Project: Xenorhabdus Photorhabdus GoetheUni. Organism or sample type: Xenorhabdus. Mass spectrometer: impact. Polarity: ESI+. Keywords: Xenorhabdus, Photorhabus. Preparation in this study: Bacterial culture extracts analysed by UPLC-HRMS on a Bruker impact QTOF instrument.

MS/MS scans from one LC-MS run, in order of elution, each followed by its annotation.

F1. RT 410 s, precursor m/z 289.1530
{"peakList": {"187.0864": [8, "C11H11N2O+"],"177.1020": [18, "C10H13N2O+"],"161.0788": 10,"160.0755": [100, "C10H10NO+"],"159.0916": [65, "C10H11N2+"],"142.0636": [18, "C10H8N+"],"132.0794": [38, "C9H10N+"],"132.0428": [13, "C8H6NO+"],"130.0636": [18, "C9H8N+"],"115.0516": [6, "C9H7+"]}}
What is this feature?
Ion C16H21N2O3+, likely [M+H]+ of C16H20N2O3; structure open. Likely class: Indoles and derivatives.
Structure candidates for C16H20N2O3 [M+H]+, most likely first: N-[2-(5-hydroxy-1H-indol-3-yl)ethyl]-5-oxohexanamide, CC(=O)CCCC(=O)NCCc1c[nH]c2ccc(O)cc12: 10% | CCC(C)C(=O)C(=O)NCCc1c[nH]c2ccc(O)cc12 (in silico): 4% | none of these: 86%

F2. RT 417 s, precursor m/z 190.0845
{"peakList": {"135.0414": [11, "C8H7O2+ (loss of C3H5N)"],"134.0952": [83, "C9H12N+ (loss of C2O2)"],"130.0638": [7, "C9H8N+ (loss of C2H4O2)"],"120.0749": 10,"119.0714": 100,"118.0630": [25, "C8H8N+ (loss of C3H4O2)"],"105.0682": [75, "C8H9+ (loss of C3H3NO2)"],"105.0434": 7,"103.0526": [23, "C8H7+ (loss of C3H5NO2)"],"95.0475": [12, "C6H7O+ (loss of C5H5NO)"]}}
Which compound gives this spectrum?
Tentative composition C11H12NO2+.

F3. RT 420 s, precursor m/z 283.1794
{"peakList": {"135.0984": 10,"134.0950": [100, "C9H12N+"],"119.0714": 15,"118.0629": 2,"105.0683": [4, "C8H9+"]}}
What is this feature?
Ion C18H23N2O+, likely [M+H]+ of C18H22N2O; structure open.
Structure candidates for C18H22N2O [M+H]+, most likely first: 2-(2,3-dimethylanilino)-N-(2-phenylethyl)acetamide, Cc1cccc(NCC(=O)NCCc2ccccc2)c1C: 13% | 2-(2,3-dimethylanilino)-N-(2,3-dimethylphenyl)acetamide, Cc1cccc(NCC(=O)Nc2cccc(C)c2C)c1C: 7% | 2-(2,5-dimethylanilino)-N-(2-phenylethyl)acetamide, Cc1ccc(C)c(NCC(=O)NCCc2ccccc2)c1: 5% | 2-(2,4-dimethylanilino)-N-(2-phenylethyl)acetamide, Cc1ccc(NCC(=O)NCCc2ccccc2)c(C)c1: 4% | 2-(2,6-dimethylanilino)-N-(2,6-dimethylphenyl)acetamide, Cc1cccc(C)c1NCC(=O)Nc1c(C)cccc1C: 4% | none of these: 67%

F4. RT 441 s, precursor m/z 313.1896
{"peakList": {"296.1846": 4,"295.1794": [12, "C19H23N2O+ (loss of H2O)"],"252.1750": 3,"185.1071": [15, "C12H13N2+"],"182.0972": 4,"145.0827": 11,"144.0793": [100, "C10H10N+"],"129.1002": [4, "C6H13N2O+"],"117.0686": [4, "C9H9+"],"109.0997": [8, "C8H13+"]}}
Annotation?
The ion is C19H25N2O2+. Likely class: Indoles and derivatives.

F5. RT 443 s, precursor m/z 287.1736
{"peakList": {"187.0853": [12, "C11H11N2O+"],"160.0752": [10, "C10H10NO+"],"159.0919": [14, "C10H11N2+"],"145.0828": 18,"144.0795": [100, "C10H10N+"],"143.0717": 11,"132.0787": [10, "C9H10N+"],"117.0682": [11, "C9H9+"],"112.0738": [8, "C6H10NO+"],"101.0942": [11, "C6H13O+"]}}
What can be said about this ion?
Ion C17H23N2O2+, likely [M+H]+ of C17H22N2O2; structure open.
Structure candidates for C17H22N2O2 [M+H]+, most likely first: COC(C)(C(=O)NCCc1c[nH]c2ccccc12)C1CC1 (in silico): 12% | none of these: 88%

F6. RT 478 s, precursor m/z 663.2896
{"peakList": {"462.2136": 17,"388.1652": 32,"345.1705": 11,"276.1338": 52,"259.1073": 44,"214.0972": 10,"202.0862": [11, "C12H12NO2+"],"160.0951": 11,"159.0916": [100, "C10H11N2+ tryptophan immonium"],"130.0639": [10, "C9H8N+ indolylmethyl (quinolinium)"]}}
Best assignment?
C37H38N6O6, seen as [M+H]+. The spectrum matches Xenematide A, CC1OC(=O)CCNC(=O)C(Cc2c[nH]c3ccccc23)NC(=O)C(Cc2c[nH]c3ccccc23)NC(=O)C1NC(=O)Cc1ccccc1 (MSI level 2). Belongs to Peptidomimetics.

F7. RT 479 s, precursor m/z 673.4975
{"peakList": {"552.4120": 10,"440.3314": 10,"439.3278": 42,"327.2466": 18,"326.2437": 100,"227.1753": 7,"213.1595": 17,"196.1329": [14, "C11H18NO2+"],"185.1643": [8, "C10H21N2O+"],"142.0851": [6, "C7H12NO2+"]}}
Annotation?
Ion C37H65N6O5+, likely [M+H]+ of C37H64N6O5; structure open. Likely class: Carboxylic acids and derivatives.
Structure candidates for C37H64N6O5 [M+H]+, most likely first: CNC(C(=O)NC(C(=O)N(C)C(C(=O)N(C)C(C(=O)N(C)C(C(=O)NCCc1ccccc1)C(C)C)C(C)C)C(C)C)C(C)C)C(C)C: 50% | none of these: 50%

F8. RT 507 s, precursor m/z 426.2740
{"peakList": {"305.1839": 5,"283.1799": [28, "C18H23N2O+"],"190.0859": [51, "C11H12NO2+"],"163.0939": 7,"162.0908": [86, "C10H12NO+"],"157.0833": 10,"135.0978": 5,"134.0948": [100, "C9H12N+"],"116.1052": [28, "C6H14NO+"],"105.0688": [11, "C8H9+"]}}
Annotation?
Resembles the [M+H]+ spectrum of xenortide A (CNC(CC(C)C)C(=O)N(C)C(Cc1ccccc1)C(=O)NCCc1ccccc1, m/z 410.2802); the precursor differs by +O. (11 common, 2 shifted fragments) So [M+H]+ of C25H35N3O3. Likely change: an extra oxygen (hydroxylated or oxidized form). The formula is firmer than the structure.

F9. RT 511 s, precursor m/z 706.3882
{"peakList": {"706.3912": [100, "C43H50F2N5O2+ precursor"],"459.2502": 7,"177.1112": 9,"153.1001": 6,"146.0911": [5, "C5H12N3O2+"],"144.0780": [6, "C10H10N+"],"133.0843": 20,"124.0789": 5,"102.0664": 8,"100.0738": [5, "C5H10NO+"]}}
What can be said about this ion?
Ion C43H50F2N5O2+; neutral C43H49F2N5O2, RDBE 21; structure open.

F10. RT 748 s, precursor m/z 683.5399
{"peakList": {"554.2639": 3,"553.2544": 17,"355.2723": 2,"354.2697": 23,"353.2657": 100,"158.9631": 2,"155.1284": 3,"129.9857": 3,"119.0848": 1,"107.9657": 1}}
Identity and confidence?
The ion is C38H76NaO8+.
